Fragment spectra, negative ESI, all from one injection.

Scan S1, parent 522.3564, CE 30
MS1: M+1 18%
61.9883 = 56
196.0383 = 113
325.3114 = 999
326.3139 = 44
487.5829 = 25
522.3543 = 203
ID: Peaks explained: 325.3114 C21H41O2-, 196.0383 C5H11NO5P-. lysophosphatidylethanolamine; LPE 21:0; C26H54NO7P; [M-H]-. Retention 5.7 min.

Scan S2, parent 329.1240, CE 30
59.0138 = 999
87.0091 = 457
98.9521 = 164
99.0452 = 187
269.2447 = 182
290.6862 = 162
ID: Assigned ions: 99.0452 C5H7O2-, 87.0091 C3H3O3-, 59.0138 C2H3O2-. Composition C15H21O8-; not identified further. Retention 5.3 min.

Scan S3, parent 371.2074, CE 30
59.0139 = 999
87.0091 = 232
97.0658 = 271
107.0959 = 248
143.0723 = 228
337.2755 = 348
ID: Peaks explained: 97.0658 C6H9O-, 59.0139 C2H3O2-. Composition C19H31O7-; not identified further. Retention 5.7 min.

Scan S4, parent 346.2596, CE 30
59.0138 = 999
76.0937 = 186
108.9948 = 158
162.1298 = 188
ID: Composition C18H36NO5-; not identified further. Retention 6.0 min.

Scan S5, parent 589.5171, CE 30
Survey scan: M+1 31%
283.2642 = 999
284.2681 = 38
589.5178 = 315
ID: Composition C36H70NaO4-; not identified further. Another ion of the same compound would help confirm this. Retention 6.2 min.

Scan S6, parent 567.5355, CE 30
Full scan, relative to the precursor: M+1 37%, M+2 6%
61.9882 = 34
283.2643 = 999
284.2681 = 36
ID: Composition C36H71O4-; not identified further. Retention 6.2 min.

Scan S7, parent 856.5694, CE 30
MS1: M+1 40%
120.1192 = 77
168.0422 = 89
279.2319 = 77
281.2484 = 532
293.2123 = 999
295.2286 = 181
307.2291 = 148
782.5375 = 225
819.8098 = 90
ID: Fragments: 293.2123 C18H29O3-, 281.2484 C18H33O2-. [M+CH3COO]- of PC 36:4;O, C44H80NO9P. Retention 6.1 min.

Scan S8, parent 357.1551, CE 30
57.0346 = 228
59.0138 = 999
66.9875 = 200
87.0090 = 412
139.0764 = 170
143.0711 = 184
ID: Fragments: 143.0711 C7H11O3-, 87.0090 C3H3O3-, 59.0138 C2H3O2-, 57.0346 C3H5O-. Composition C17H25O8-; not identified further. Retention 6.3 min.

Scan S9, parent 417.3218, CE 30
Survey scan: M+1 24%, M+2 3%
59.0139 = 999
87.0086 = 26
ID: Composition C23H45O6-; not identified further. Retention 5.5 min.

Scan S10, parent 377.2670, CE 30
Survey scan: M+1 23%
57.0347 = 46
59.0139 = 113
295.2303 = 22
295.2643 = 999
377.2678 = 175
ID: Composition C21H38NaO4-; not identified further. Another ion of the same compound would help confirm this. Retention 5.8 min.

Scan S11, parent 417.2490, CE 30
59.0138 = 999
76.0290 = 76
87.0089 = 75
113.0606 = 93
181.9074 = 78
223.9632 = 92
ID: Main product ions: 113.0606 C6H9O2-, 87.0089 C3H3O3-, 59.0138 C2H3O2-. Composition C21H37O8-; not identified further. Retention 5.8 min.

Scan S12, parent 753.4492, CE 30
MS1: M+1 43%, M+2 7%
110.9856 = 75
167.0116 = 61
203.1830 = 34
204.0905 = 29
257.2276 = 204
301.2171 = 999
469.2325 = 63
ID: Lipid *OCC(COP(=O)(O)OC)O* with * = 2 chains, 40:10 in total (C44H67O8P, [M-H]-), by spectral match. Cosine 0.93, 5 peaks. Retention 6.0 min.

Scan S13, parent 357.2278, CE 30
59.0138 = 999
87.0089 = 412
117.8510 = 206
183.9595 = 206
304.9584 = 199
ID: Composition C19H33O6-; not identified further. Retention 5.5 min.

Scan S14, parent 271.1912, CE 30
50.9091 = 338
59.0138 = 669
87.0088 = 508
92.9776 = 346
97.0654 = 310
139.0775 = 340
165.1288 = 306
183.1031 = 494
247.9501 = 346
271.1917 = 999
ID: Fragments: 183.1031 C10H15O3-, 97.0654 C6H9O-, 87.0088 C3H3O3-, 59.0138 C2H3O2-. Composition C15H27O4-; not identified further. Retention 6.3 min.

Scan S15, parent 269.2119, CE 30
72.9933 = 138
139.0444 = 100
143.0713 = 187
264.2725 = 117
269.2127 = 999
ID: Main product ions: 143.0713 C7H11O3-, 72.9933 C2HO3-. Composition C16H29O3-; not identified further. Retention 6.3 min.

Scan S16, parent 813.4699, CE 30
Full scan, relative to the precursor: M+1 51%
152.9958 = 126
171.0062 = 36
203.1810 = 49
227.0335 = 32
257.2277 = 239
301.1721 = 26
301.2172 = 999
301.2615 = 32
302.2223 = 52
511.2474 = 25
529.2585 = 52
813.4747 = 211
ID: Lipid: PG 20:5_20:5 (C46H71O10P, [M-H]-). Chain lengths come from the fragments; sn-positions and double-bond positions are open. Retention 5.6 min.

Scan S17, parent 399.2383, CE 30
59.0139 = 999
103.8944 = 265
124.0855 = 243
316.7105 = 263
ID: Composition C21H35O7-; not identified further. Retention 6.0 min.

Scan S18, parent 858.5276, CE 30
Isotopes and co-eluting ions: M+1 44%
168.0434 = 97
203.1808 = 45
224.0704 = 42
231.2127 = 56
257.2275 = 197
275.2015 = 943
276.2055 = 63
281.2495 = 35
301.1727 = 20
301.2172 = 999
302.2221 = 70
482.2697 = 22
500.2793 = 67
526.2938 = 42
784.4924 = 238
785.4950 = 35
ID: Main product ions: 784.4924 C45H71NO8P-, 500.2793 C25H43NO7P-, 301.2172 C20H29O2-, 275.2015 C18H27O2-, 257.2275 C19H29-, 168.0434 C4H11NO4P-. Fragments are those of a phosphatidylcholine. Mass fits PC 18:4_20:5, C46H74NO8P, as [M+CH3COO]-. Chain lengths come from the fragments; sn-positions and double-bond positions are open. Retention 6.1 min.

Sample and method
Species: Caenorhabditis elegans
MS platform: Thermo Orbitrap ID-X Tribrid
Study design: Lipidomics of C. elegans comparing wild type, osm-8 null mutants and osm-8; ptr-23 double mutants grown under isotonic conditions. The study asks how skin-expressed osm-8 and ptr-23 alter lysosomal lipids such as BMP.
Time: day 1 adult
Method: negative mode lipidomics, C18
Medium: NGM plates with OP50, 51 mM NaCl
Material: whole worms (day 1 adults)
Genotype: osm-8(dr170) mutant
Study: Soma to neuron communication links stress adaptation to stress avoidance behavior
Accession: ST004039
